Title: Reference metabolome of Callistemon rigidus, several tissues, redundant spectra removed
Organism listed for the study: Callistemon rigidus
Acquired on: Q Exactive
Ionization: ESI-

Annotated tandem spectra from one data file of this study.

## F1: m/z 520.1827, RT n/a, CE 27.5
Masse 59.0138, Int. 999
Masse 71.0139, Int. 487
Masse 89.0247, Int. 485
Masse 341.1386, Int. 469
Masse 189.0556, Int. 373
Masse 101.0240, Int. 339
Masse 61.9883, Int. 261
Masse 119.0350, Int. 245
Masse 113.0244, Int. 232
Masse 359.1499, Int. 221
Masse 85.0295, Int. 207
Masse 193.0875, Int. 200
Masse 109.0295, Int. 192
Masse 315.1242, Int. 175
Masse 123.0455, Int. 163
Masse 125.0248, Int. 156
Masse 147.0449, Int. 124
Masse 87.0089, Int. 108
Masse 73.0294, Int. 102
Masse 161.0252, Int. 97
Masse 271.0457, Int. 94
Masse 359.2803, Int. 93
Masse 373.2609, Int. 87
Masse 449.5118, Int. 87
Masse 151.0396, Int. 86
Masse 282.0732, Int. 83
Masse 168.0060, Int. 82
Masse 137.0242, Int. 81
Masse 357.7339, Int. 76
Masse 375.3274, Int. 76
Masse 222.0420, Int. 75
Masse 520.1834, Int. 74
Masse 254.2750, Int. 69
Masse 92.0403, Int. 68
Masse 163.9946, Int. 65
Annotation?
Level 4: C25H30NO11-.

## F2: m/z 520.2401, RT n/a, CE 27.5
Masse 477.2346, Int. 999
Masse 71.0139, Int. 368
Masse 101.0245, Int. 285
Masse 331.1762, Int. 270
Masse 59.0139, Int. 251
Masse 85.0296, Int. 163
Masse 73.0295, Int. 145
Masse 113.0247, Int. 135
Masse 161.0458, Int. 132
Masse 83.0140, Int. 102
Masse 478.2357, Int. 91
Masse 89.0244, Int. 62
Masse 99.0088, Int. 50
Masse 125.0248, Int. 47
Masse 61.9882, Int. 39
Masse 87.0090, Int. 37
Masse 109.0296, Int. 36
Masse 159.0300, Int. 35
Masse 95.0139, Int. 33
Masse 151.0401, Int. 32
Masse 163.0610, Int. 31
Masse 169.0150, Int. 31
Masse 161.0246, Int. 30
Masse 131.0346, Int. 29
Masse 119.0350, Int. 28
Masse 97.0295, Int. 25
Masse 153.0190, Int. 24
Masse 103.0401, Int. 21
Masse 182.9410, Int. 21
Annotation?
The ion is C23H38NO12-. Confidence 0.94.

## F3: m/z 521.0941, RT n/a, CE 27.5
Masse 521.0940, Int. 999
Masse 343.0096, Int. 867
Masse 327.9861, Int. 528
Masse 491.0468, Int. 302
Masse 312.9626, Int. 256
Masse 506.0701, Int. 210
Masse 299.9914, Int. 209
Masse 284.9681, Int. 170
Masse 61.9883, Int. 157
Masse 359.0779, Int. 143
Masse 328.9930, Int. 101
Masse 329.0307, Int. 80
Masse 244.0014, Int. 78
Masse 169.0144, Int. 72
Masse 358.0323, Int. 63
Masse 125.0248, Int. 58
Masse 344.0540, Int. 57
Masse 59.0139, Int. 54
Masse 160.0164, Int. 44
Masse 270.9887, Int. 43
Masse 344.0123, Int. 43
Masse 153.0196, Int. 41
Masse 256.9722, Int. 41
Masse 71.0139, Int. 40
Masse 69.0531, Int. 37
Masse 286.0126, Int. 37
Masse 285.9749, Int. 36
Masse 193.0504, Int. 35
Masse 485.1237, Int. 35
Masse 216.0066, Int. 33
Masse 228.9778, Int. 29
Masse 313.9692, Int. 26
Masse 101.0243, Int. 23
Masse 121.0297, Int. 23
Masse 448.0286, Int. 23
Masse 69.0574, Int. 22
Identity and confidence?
The ion is C23H21O14-. Likely class: Tannins. Confidence 0.99.

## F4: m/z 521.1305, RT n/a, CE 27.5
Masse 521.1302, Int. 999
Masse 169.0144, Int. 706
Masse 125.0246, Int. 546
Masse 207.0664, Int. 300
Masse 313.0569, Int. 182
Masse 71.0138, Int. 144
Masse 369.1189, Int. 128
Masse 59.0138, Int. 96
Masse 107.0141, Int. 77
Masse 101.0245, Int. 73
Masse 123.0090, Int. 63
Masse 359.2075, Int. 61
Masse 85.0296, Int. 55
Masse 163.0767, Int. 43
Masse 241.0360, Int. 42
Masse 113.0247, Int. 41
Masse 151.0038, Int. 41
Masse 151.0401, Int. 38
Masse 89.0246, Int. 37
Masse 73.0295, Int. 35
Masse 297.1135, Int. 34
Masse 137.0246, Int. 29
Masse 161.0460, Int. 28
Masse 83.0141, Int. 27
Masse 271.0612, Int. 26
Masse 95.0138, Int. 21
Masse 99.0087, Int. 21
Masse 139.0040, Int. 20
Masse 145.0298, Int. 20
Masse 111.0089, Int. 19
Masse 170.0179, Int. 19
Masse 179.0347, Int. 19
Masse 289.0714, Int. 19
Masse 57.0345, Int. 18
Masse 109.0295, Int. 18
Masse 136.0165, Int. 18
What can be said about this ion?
The ion is C24H25O13-. Confidence 0.99.

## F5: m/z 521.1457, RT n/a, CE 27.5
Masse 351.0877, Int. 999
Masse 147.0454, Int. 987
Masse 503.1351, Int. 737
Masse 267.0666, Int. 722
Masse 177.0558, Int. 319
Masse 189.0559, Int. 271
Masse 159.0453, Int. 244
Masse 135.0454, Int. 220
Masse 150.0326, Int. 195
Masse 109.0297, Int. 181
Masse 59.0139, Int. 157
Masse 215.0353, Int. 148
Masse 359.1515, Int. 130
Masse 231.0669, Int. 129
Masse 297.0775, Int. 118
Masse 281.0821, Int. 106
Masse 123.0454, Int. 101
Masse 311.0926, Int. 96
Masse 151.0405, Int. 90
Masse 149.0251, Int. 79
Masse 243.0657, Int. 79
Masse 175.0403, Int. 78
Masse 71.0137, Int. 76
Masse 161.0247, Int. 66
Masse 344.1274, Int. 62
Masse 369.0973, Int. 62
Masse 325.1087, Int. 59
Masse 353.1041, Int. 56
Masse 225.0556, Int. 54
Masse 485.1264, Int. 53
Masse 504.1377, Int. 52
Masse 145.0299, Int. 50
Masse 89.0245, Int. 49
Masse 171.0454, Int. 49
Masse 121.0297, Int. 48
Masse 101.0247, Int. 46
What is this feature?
The ion is C28H25O10-. Confidence 0.91.

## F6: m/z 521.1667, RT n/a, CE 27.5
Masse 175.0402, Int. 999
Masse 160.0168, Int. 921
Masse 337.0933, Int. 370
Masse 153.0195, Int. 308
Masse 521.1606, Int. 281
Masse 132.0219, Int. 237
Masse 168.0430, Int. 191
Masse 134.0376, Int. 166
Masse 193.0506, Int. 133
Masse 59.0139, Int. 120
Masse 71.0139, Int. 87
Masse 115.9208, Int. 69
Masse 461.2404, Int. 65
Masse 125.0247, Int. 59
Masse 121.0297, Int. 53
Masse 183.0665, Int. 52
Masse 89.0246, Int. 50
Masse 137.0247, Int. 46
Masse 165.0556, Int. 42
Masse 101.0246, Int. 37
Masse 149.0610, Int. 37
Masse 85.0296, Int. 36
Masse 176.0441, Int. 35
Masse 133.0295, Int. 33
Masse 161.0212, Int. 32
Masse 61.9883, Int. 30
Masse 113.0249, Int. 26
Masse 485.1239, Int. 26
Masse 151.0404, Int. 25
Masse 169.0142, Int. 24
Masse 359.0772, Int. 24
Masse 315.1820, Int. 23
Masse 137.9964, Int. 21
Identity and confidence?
Best formula C25H30O12 as [M-H]-; not identified further.

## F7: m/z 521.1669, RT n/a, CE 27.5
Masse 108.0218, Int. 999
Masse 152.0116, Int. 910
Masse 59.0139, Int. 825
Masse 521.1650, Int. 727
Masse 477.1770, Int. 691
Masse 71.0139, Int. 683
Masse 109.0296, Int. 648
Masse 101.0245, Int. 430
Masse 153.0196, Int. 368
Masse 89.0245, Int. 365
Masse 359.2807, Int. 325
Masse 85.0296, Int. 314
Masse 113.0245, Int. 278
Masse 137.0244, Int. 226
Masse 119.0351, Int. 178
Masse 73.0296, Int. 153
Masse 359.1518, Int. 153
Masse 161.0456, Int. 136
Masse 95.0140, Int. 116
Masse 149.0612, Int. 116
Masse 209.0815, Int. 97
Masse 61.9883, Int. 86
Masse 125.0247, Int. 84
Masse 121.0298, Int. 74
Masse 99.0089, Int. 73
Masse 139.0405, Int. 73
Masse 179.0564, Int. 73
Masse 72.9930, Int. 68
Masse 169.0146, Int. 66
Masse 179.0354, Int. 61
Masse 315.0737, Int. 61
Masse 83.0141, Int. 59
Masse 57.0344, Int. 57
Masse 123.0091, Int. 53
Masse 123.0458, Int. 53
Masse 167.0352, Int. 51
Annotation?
Ion C25H29O12-, likely [M-H]- of C25H30O12; structure open. Confidence 0.95.

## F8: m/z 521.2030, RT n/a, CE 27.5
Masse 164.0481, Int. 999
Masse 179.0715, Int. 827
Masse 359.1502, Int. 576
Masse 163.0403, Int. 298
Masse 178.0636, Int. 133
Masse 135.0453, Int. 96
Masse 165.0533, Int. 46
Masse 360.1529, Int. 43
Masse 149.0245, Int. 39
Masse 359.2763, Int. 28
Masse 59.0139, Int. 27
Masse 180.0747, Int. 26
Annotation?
Ion C26H33O11-, likely [M-H]- of C26H34O11; structure open. Confidence 0.98.
